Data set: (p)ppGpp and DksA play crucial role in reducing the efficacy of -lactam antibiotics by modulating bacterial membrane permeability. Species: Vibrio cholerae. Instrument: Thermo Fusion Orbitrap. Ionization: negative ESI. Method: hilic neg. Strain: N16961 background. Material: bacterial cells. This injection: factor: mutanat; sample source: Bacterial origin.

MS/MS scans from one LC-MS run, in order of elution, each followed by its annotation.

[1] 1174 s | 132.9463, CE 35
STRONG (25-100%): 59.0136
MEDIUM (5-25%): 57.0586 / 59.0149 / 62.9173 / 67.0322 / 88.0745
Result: Unassigned.

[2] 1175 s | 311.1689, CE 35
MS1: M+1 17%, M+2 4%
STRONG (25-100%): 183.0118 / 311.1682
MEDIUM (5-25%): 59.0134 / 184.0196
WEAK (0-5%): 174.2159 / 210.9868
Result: Ion C17H27O3S-, likely [M-H]- of C17H28O3S; structure open.
Peak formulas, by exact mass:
  m/z 59.0134 C2H3O2-
  m/z 183.0118 C8H7O3S- (C9H20 lost)
  m/z 184.0196 C8H8O3S-•
  m/z 311.1682 precursor
Ranked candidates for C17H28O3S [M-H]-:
  4-undecan-3-ylbenzenesulfonic acid, CCCCCCCCC(CC)c1ccc(S(=O)(=O)O)cc1 18%
  4-undecylbenzenesulfonic acid, CCCCCCCCCCCc1ccc(S(=O)(=O)O)cc1 9%
  4-undecan-2-ylbenzenesulfonic acid, CCCCCCCCCC(C)c1ccc(S(=O)(=O)O)cc1 5%
  C11-LAS, CCCCCCC(CCCC)c1ccc(S(=O)(=O)O)cc1 4%
  other 64%

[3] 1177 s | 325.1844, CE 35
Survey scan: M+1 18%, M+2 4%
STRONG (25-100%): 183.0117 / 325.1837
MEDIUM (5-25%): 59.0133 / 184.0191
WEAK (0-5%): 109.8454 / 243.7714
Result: Ion C18H29O3S-, likely [M-H]- of C18H30O3S; structure open. Class: Benzene and substituted derivatives.
Peak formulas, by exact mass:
  m/z 59.0133 C2H3O2-
  m/z 183.0117 C8H7O3S- (C10H22 lost)
  m/z 184.0191 C8H8O3S-•
  m/z 325.1837 precursor
Ranked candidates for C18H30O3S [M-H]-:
  4-dodecan-3-ylbenzenesulfonic acid, CCCCCCCCCC(CC)c1ccc(S(=O)(=O)O)cc1 17%
  4-dodecan-2-ylbenzenesulfonic acid, CCCCCCCCCCC(C)c1ccc(S(=O)(=O)O)cc1 11%
  Dodecylbenzenesulfonic acid, CCCCCCCCCCCCc1ccc(S(=O)(=O)O)cc1 11%
  4-dodecan-4-ylbenzenesulfonic acid, CCCCCCCCC(CCC)c1ccc(S(=O)(=O)O)cc1 4%
  4-dodecan-5-ylbenzenesulfonic acid, CCCCCCCC(CCCC)c1ccc(S(=O)(=O)O)cc1 3%
  other 54%

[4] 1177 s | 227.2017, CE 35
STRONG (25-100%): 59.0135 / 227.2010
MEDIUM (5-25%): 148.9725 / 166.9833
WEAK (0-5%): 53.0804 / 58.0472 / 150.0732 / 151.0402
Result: Composition C14H27O2-; not identified further. Class: Fatty Acyls.
Peak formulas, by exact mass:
  m/z 59.0135 C2H3O2- (C12H24 lost)
  m/z 227.2010 precursor

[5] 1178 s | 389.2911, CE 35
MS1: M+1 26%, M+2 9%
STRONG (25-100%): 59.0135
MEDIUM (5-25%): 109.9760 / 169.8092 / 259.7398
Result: Composition C21H41O6-; not identified further.
Peak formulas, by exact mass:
  m/z 59.0135 C2H3O2-

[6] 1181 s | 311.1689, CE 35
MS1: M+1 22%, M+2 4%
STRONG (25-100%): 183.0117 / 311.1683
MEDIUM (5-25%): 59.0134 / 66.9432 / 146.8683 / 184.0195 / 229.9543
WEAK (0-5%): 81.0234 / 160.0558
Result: Ion C17H27O3S-, likely [M-H]- of C17H28O3S; structure open. Class: Benzene and substituted derivatives.
Peak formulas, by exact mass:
  m/z 59.0134 C2H3O2-
  m/z 183.0117 C8H7O3S- (C9H20 lost)
  m/z 184.0195 C8H8O3S-•
  m/z 311.1683 precursor
Ranked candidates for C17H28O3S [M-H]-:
  4-undecan-3-ylbenzenesulfonic acid, CCCCCCCCC(CC)c1ccc(S(=O)(=O)O)cc1 13%
  4-undecan-6-ylbenzenesulfonic acid, CCCCCC(CCCCC)c1ccc(S(=O)(=O)O)cc1 11%
  C11-LAS, CCCCCCC(CCCC)c1ccc(S(=O)(=O)O)cc1 7%
  4-undecan-2-ylbenzenesulfonic acid, CCCCCCCCCC(C)c1ccc(S(=O)(=O)O)cc1 7%
  other 62%

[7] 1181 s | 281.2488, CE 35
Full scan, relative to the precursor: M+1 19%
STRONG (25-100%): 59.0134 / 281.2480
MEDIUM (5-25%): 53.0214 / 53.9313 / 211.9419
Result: Composition C18H33O2-; not identified further.
Peak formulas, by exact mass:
  m/z 59.0134 C2H3O2-
  m/z 281.2480 precursor
Ranked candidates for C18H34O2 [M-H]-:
  11E-Hexadecenyl acetate, CCCCC=CCCCCCCCCCCOC(C)=O 7%
  7-Hexadecenyl acetate, CCCCCCCCC=CCCCCCCOC(C)=O 6%
  other 87%

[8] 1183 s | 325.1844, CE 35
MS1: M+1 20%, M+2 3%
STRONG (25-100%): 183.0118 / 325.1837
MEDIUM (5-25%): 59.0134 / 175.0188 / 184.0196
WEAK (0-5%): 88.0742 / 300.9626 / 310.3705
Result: Ion C18H29O3S-, likely [M-H]- of C18H30O3S; structure open. Class: Benzene and substituted derivatives.
Peak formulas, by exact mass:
  m/z 59.0134 C2H3O2-
  m/z 183.0118 C8H7O3S- (C10H22 lost)
  m/z 184.0196 C8H8O3S-•
  m/z 325.1837 precursor
Ranked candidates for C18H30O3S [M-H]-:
  4-dodecan-3-ylbenzenesulfonic acid, CCCCCCCCCC(CC)c1ccc(S(=O)(=O)O)cc1 14%
  4-dodecan-2-ylbenzenesulfonic acid, CCCCCCCCCCC(C)c1ccc(S(=O)(=O)O)cc1 8%
  Dodecylbenzenesulfonic acid, CCCCCCCCCCCCc1ccc(S(=O)(=O)O)cc1 6%
  4-dodecan-4-ylbenzenesulfonic acid, CCCCCCCCC(CCC)c1ccc(S(=O)(=O)O)cc1 4%
  4-dodecan-5-ylbenzenesulfonic acid, CCCCCCCC(CCCC)c1ccc(S(=O)(=O)O)cc1 4%
  other 64%
